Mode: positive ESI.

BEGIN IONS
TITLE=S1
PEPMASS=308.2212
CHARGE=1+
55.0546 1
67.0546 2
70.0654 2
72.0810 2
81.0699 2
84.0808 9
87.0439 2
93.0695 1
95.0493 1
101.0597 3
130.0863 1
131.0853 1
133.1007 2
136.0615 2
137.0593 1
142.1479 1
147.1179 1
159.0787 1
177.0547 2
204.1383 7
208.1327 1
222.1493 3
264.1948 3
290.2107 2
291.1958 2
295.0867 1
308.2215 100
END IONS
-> The ion is C18H30NO3+. Confidence 0.99. Elutes at 2.8 min.
Peak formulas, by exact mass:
  m/z 55.0546 C4H7+
  m/z 67.0546 C5H7+
  m/z 70.0654 C4H8N+
  m/z 72.0810 C4H10N+
  m/z 81.0699 C6H9+
  m/z 84.0808 C5H10N+
  m/z 87.0439 C4H7O2+
  m/z 93.0695 C7H9+
  m/z 95.0493 C6H7O+
  m/z 101.0597 C5H9O2+
  m/z 130.0863 C6H12NO2+
  m/z 131.0853 C10H11+
  m/z 133.1007 C10H13+
  m/z 137.0593 C8H9O2+
  m/z 204.1383 C13H18NO+
  m/z 208.1327 C12H18NO2+
  m/z 222.1493 C13H20NO2+
  m/z 264.1948 C16H26NO2+
  m/z 290.2107 C18H28NO2+
  m/z 291.1958 C18H27O3+
  m/z 308.2215 C18H30NO3+ precursor

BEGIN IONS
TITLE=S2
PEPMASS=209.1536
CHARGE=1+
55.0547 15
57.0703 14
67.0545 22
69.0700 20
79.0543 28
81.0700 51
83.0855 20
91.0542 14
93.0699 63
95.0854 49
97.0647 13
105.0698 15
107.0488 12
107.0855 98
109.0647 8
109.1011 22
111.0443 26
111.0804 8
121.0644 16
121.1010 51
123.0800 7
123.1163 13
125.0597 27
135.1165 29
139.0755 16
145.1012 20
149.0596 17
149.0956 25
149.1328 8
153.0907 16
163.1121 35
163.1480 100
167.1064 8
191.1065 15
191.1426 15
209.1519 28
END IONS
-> The ion is C13H21O2+. Confidence 1.00. Elutes at 2.9 min.
Peak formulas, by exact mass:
  m/z 55.0547 C4H7+
  m/z 57.0703 C4H9+
  m/z 67.0545 C5H7+
  m/z 69.0700 C5H9+
  m/z 79.0543 C6H7+
  m/z 81.0700 C6H9+
  m/z 83.0855 C6H11+
  m/z 91.0542 C7H7+
  m/z 93.0699 C7H9+
  m/z 95.0854 C7H11+
  m/z 97.0647 C6H9O+
  m/z 105.0698 C8H9+
  m/z 107.0488 C7H7O+
  m/z 107.0855 C8H11+
  m/z 109.0647 C7H9O+
  m/z 109.1011 C8H13+
  m/z 111.0443 C6H7O2+
  m/z 111.0804 C7H11O+
  m/z 121.0644 C8H9O+
  m/z 121.1010 C9H13+
  m/z 123.0800 C8H11O+
  m/z 123.1163 C9H15+
  m/z 125.0597 C7H9O2+
  m/z 135.1165 C10H15+
  m/z 139.0755 C8H11O2+
  m/z 145.1012 C11H13+
  m/z 149.0956 C10H13O+
  m/z 149.1328 C11H17+
  m/z 153.0907 C9H13O2+
  m/z 163.1121 C11H15O+
  m/z 163.1480 C12H19+
  m/z 167.1064 C10H15O2+
  m/z 191.1426 C13H19O+
  m/z 209.1519 C13H21O2+ precursor

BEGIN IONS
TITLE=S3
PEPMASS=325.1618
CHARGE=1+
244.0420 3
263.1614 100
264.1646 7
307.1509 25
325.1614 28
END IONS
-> Ion C15H26NaO6+, likely [M+Na]+ of C15H26O6; structure open. Confidence 0.99. Elutes at 3.0 min.
Peak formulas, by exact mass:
  m/z 263.1614 C14H24NaO3+
  m/z 307.1509 C15H24NaO5+
  m/z 325.1614 C15H26NaO6+ precursor

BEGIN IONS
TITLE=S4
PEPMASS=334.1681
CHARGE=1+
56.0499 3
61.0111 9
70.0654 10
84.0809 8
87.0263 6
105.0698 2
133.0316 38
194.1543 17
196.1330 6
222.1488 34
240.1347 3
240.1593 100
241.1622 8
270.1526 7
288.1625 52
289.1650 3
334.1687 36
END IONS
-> Ion C15H28NO5S+, likely [M+H]+ of C15H27NO5S; structure open. Class: Carboxylic acids and derivatives. Confidence 0.95. Elutes at 2.9 min.
Ranked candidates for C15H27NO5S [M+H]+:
  CSCCC(NC(=O)CCCCCCCCC(=O)O)C(=O)O (in silico) (20%)
  something else (80%)
Peak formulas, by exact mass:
  m/z 61.0111 C2H5S+
  m/z 70.0654 C4H8N+
  m/z 84.0809 C5H10N+
  m/z 87.0263 C4H7S+
  m/z 133.0316 C5H9O2S+
  m/z 194.1543 C12H20NO+
  m/z 196.1330 C11H18NO2+
  m/z 222.1488 C13H20NO2+
  m/z 240.1593 C13H22NO3+
  m/z 270.1526 C14H24NO2S+
  m/z 288.1625 C14H26NO3S+
  m/z 334.1687 C15H28NO5S+ precursor

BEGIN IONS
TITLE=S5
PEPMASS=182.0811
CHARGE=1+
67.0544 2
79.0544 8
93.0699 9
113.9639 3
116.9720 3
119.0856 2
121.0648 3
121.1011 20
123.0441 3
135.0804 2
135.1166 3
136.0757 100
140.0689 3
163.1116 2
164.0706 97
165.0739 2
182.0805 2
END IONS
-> The ion is C9H12NO3+. Confidence 1.00. Elutes at 2.9 min.
Peak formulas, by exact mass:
  m/z 79.0544 C6H7+
  m/z 93.0699 C7H9+
  m/z 136.0757 C8H10NO+
  m/z 164.0706 C9H10NO2+
  m/z 182.0805 C9H12NO3+ precursor

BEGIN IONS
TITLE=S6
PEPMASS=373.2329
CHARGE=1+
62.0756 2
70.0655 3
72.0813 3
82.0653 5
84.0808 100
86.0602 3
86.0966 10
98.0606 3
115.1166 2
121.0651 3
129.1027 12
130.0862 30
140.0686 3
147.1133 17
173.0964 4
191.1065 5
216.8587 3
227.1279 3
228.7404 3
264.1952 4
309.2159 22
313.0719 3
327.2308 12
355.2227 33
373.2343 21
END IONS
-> Ion C18H33N2O6+, likely [M+H]+ of C18H32N2O6; structure open. Class: Carboxylic acids and derivatives. Confidence 0.74. Elutes at 2.9 min.
Peak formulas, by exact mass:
  m/z 82.0653 C5H8N+
  m/z 84.0808 C5H10N+
  m/z 86.0966 C5H12N+
  m/z 129.1027 C6H13N2O+
  m/z 130.0862 C6H12NO2+
  m/z 147.1133 C6H15N2O2+
  m/z 173.0964 C12H13O+
  m/z 191.1065 C12H15O2+
  m/z 309.2159 C17H29N2O3+
  m/z 355.2227 C18H31N2O5+
  m/z 373.2343 C18H33N2O6+ precursor

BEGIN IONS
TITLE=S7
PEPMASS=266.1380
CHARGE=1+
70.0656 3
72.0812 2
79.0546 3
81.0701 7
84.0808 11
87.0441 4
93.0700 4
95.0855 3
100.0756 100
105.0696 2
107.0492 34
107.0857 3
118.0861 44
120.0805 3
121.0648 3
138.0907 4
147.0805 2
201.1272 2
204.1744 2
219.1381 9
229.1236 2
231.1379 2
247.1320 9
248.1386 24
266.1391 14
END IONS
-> The ion is C14H20NO4+. Confidence 0.99. Elutes at 2.9 min.
Peak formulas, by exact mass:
  m/z 81.0701 C6H9+
  m/z 84.0808 C5H10N+
  m/z 100.0756 C5H10NO+
  m/z 107.0492 C7H7O+
  m/z 118.0861 C5H12NO2+
  m/z 138.0907 C8H12NO+
  m/z 266.1391 C14H20NO4+ precursor

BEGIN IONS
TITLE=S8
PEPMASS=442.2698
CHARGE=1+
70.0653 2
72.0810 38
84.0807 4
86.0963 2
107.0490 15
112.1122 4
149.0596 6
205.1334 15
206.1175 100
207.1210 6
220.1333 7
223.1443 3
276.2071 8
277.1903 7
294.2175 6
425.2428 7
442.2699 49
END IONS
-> Ion C25H36N3O4+, likely [M+H]+ of C25H35N3O4; structure open. Class: Phenols. Confidence 0.97. Elutes at 2.8 min.
Ranked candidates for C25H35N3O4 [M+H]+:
  NCCCCN(CCCNC(=O)CCc1ccc(O)cc1)C(=O)CCc1ccc(O)cc1 (in silico) (17%)
  O=C(CCc1ccc(O)cc1)NCCCCNCCCNC(=O)CCc1ccc(O)cc1 (in silico) (3%)
  something else (80%)
Peak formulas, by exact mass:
  m/z 72.0810 C4H10N+
  m/z 107.0490 C7H7O+
  m/z 149.0596 C9H9O2+
  m/z 205.1334 C12H17N2O+
  m/z 206.1175 C12H16NO2+
  m/z 220.1333 C13H18NO2+
  m/z 276.2071 C16H26N3O+
  m/z 277.1903 C16H25N2O2+
  m/z 294.2175 C16H28N3O2+
  m/z 425.2428 C25H33N2O4+
  m/z 442.2699 C25H36N3O4+ precursor

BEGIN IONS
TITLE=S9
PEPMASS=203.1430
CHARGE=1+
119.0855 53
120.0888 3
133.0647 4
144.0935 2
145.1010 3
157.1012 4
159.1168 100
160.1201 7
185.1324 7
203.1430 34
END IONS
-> The ion is C14H19O+. Possibly formed in the source. Confidence 0.99. Elutes at 3.0 min.
Peak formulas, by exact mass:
  m/z 119.0855 C9H11+
  m/z 159.1168 C12H15+
  m/z 185.1324 C14H17+
  m/z 203.1430 C14H19O+ precursor

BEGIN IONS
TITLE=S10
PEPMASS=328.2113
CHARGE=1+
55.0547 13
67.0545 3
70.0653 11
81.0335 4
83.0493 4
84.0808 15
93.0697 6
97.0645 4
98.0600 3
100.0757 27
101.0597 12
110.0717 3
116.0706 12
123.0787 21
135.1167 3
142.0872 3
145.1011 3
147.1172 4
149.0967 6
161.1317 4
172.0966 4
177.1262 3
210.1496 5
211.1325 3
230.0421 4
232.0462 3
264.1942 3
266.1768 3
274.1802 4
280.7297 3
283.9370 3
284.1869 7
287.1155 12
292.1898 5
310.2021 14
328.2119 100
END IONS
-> The ion is C17H30NO5+. Confidence 0.92. Elutes at 2.8 min.
Peak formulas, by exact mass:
  m/z 55.0547 C4H7+
  m/z 67.0545 C5H7+
  m/z 70.0653 C4H8N+
  m/z 81.0335 C5H5O+
  m/z 83.0493 C5H7O+
  m/z 84.0808 C5H10N+
  m/z 93.0697 C7H9+
  m/z 97.0645 C6H9O+
  m/z 98.0600 C5H8NO+
  m/z 100.0757 C5H10NO+
  m/z 101.0597 C5H9O2+
  m/z 116.0706 C5H10NO2+
  m/z 135.1167 C10H15+
  m/z 145.1011 C11H13+
  m/z 147.1172 C11H15+
  m/z 149.0967 C10H13O+
  m/z 161.1317 C12H17+
  m/z 172.0966 C8H14NO3+
  m/z 210.1496 C12H20NO2+
  m/z 211.1325 C12H19O3+
  m/z 274.1802 C17H24NO2+
  m/z 292.1898 C17H26NO3+
  m/z 310.2021 C17H28NO4+
  m/z 328.2119 C17H30NO5+ precursor

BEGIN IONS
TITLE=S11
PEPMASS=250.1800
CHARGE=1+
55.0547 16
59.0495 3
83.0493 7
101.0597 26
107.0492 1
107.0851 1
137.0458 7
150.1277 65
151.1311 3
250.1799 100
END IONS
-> The ion is C15H24NO2+. Confidence 1.00. Elutes at 2.9 min.
Peak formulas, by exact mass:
  m/z 55.0547 C4H7+
  m/z 59.0495 C3H7O+
  m/z 83.0493 C5H7O+
  m/z 101.0597 C5H9O2+
  m/z 150.1277 C10H16N+
  m/z 250.1799 C15H24NO2+ precursor

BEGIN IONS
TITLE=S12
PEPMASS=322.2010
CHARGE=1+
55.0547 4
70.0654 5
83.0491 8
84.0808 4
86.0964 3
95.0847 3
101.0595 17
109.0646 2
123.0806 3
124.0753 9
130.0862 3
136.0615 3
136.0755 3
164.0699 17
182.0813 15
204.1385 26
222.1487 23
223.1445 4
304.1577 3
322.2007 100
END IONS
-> The ion is C18H28NO4+. Confidence 0.98. Elutes at 2.8 min.
Peak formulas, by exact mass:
  m/z 55.0547 C4H7+
  m/z 70.0654 C4H8N+
  m/z 83.0491 C5H7O+
  m/z 84.0808 C5H10N+
  m/z 86.0964 C5H12N+
  m/z 95.0847 C7H11+
  m/z 101.0595 C5H9O2+
  m/z 109.0646 C7H9O+
  m/z 123.0806 C8H11O+
  m/z 124.0753 C7H10NO+
  m/z 130.0862 C6H12NO2+
  m/z 136.0755 C8H10NO+
  m/z 164.0699 C9H10NO2+
  m/z 182.0813 C9H12NO3+
  m/z 204.1385 C13H18NO+
  m/z 222.1487 C13H20NO2+
  m/z 322.2007 C18H28NO4+ precursor

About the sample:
Species: Mus musculus
MS platform: Q Exactive
Time: necropsy
Treatment: BBS (control)
Method: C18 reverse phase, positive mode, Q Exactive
Strain: C57BL/6N
Latitude and longitude as deposited: 42.06 N, 87.67 W
Material: stool
Extract: methanol-water (1:1)
Sleep: sleep deprivation
Dataset: ONR Primary - Stool
